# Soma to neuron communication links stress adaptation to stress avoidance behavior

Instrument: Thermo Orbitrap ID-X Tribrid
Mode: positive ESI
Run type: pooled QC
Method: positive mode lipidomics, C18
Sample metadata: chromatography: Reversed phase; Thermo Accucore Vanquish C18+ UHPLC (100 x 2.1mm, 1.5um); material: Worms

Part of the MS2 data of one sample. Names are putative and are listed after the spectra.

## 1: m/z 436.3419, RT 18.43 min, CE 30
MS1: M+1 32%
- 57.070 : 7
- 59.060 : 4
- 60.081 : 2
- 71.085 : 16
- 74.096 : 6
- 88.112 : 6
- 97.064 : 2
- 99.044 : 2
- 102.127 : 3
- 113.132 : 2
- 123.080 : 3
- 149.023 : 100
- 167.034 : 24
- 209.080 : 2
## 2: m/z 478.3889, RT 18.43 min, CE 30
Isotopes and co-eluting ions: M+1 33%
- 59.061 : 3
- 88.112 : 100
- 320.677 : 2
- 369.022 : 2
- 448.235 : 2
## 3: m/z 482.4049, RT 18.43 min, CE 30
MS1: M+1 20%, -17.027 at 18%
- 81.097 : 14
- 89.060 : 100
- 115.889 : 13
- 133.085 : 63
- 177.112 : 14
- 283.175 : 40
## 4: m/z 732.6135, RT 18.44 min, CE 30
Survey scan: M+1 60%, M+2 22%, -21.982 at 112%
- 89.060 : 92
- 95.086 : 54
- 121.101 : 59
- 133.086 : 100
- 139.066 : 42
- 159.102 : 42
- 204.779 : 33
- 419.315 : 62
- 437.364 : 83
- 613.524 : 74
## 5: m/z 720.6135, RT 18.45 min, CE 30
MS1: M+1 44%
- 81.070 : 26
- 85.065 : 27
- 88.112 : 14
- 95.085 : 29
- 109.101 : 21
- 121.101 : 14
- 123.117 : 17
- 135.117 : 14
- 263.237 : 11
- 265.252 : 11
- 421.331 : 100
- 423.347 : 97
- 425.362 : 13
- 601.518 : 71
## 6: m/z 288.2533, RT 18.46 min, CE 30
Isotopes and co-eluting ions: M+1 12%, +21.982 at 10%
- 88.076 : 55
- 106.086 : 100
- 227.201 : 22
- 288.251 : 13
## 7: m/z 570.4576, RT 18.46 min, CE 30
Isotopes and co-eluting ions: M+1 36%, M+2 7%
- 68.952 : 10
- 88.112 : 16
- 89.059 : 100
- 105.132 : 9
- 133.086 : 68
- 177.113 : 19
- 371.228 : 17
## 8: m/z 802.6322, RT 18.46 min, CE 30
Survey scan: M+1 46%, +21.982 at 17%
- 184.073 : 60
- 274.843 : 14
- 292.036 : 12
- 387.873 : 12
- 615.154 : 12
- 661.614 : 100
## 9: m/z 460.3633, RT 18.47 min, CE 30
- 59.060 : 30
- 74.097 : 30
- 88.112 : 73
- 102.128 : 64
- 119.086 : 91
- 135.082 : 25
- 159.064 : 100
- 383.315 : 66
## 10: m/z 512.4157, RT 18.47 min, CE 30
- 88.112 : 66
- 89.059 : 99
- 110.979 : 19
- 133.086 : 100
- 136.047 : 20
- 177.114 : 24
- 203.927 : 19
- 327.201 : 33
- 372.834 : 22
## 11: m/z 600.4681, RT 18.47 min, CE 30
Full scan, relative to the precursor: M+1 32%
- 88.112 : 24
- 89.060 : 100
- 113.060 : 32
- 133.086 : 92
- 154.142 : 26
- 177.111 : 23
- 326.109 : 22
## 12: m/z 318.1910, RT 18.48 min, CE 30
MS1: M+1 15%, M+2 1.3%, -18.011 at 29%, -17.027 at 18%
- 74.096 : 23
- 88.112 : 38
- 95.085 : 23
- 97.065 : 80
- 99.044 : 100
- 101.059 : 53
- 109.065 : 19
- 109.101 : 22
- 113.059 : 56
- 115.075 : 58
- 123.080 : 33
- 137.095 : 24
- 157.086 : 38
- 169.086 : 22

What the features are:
1 (436.3419): Ion C26H46NO4+, likely [M+NH4]+ of C26H42O4; structure open. Class: Benzene and substituted derivatives.
Peak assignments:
  167.034 C8H7O4+
  149.023 C8H5O3+
  71.085 C5H11+
  57.070 C4H9+
2 (478.3889): Composition C29H52NO4+; not identified further. Class: Steroids and steroid derivatives.
Peak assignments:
  88.112 C5H14N+
3 (482.4049): Ion C25H56NO7+, likely [M+NH4]+ of C25H52O7; structure open. Class: Organooxygen compounds.
Peak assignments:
  283.175 C12H27O7+
Ranked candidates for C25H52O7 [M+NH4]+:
  CCCCCCCCCCCCCOCCOCCOCCOCCOCCOCCO (28%)
  CCCCCCCCCCCC(C)OCCOCCOCCOCCOCCOCCO (in silico) (6%)
  something else (66%)
4 (732.6135): Ion C45H82NO6+, likely [M+NH4]+ of C45H78O6; structure open. Class: Glycerolipids.
Peak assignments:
  419.315 C26H43O4+
  159.102 C8H15O3+
  121.101 C9H13+
  95.086 C7H11+
5 (720.6135): Composition C44H82NO6+; not identified further. Class: Glycerolipids.
Peak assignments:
  601.518 C39H69O4+
  425.362 C26H49O4+
  423.347 C26H47O4+
  421.331 C26H45O4+
  265.252 C18H33O+
  263.237 C18H31O+
  135.117 C10H15+
  123.117 C9H15+
  121.101 C9H13+
  109.101 C8H13+
  95.085 C7H11+
  85.065 C5H9O+
  81.070 C6H9+
6 (288.2533): [M+H]+ of C16H33NO3: Lauryl diethanolamide, CCCCCCCCCCCC(=O)N(CCO)CCO, or an isomer much like it. Class: Fatty Acyls.
Peak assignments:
  288.251 C16H34NO3+ (precursor)
  227.201 C14H27O2+ loss of C2H7NO
  106.086 C4H12NO2+
  88.076 C4H10NO+
Ranked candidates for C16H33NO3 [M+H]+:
  Lauryl diethanolamide, CCCCCCCCCCCC(=O)N(CCO)CCO (16%)
  something else (84%)
7 (570.4576): Ion C29H64NO9+, likely [M+NH4]+ of C29H60O9; structure open. Class: Organooxygen compounds.
Peak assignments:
  177.113 C8H17O4+
  133.086 C6H13O3+
  89.059 C4H9O2+
Ranked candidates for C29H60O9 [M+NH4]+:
  CCCCCCCCCCCC(C)OCCOCCOCCOCCOCCOCCOCCOCCO (26%)
  CCCCCCCCCCCCCOCCOCCOCCOCCOCCOCCOCCOCCO (14%)
  CCCCCCCCCCC(CC)OCCOCCOCCOCCOCCOCCOCCOCCO (in silico) (4%)
  CCCCCCC(CCCCCC)OCCOCCOCCOCCOCCOCCOCCOCCO (in silico) (3%)
  something else (53%)
8 (802.6322): Composition C45H89NO8P+; not identified further. Class: Glycerophospholipids.
Peak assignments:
  184.073 C5H15NO4P+
9 (460.3633): Composition C25H50NO6+; not identified further.
Peak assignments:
  383.315 C23H43O4+ loss of C2H7NO2
  159.064 C7H11O4+
  119.086 C9H11+
10 (512.4157): Composition C26H58NO8+; not identified further. Class: Organooxygen compounds.
Peak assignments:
  327.201 C14H31O8+
  177.114 C11H15NO+•
  133.086 C6H13O3+
  89.059 C4H9O2+
11 (600.4681): Composition C30H66NO10+; not identified further. Class: Organooxygen compounds.
Peak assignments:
  177.111 C8H17O4+
  133.086 C6H13O3+
  113.060 C6H9O2+
  89.060 C4H9O2+
12 (318.1910): Composition C15H28NO6+; not identified further.
Peak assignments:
  169.086 C9H13O3+
  157.086 C8H13O3+
  137.095 C9H13O+
  123.080 C8H11O+
  115.075 C6H11O2+
  113.059 C6H9O2+
  109.101 C8H13+
  109.065 C7H9O+
  101.059 C5H9O2+
  99.044 C5H7O2+
  97.065 C6H9O+
  95.085 C7H11+
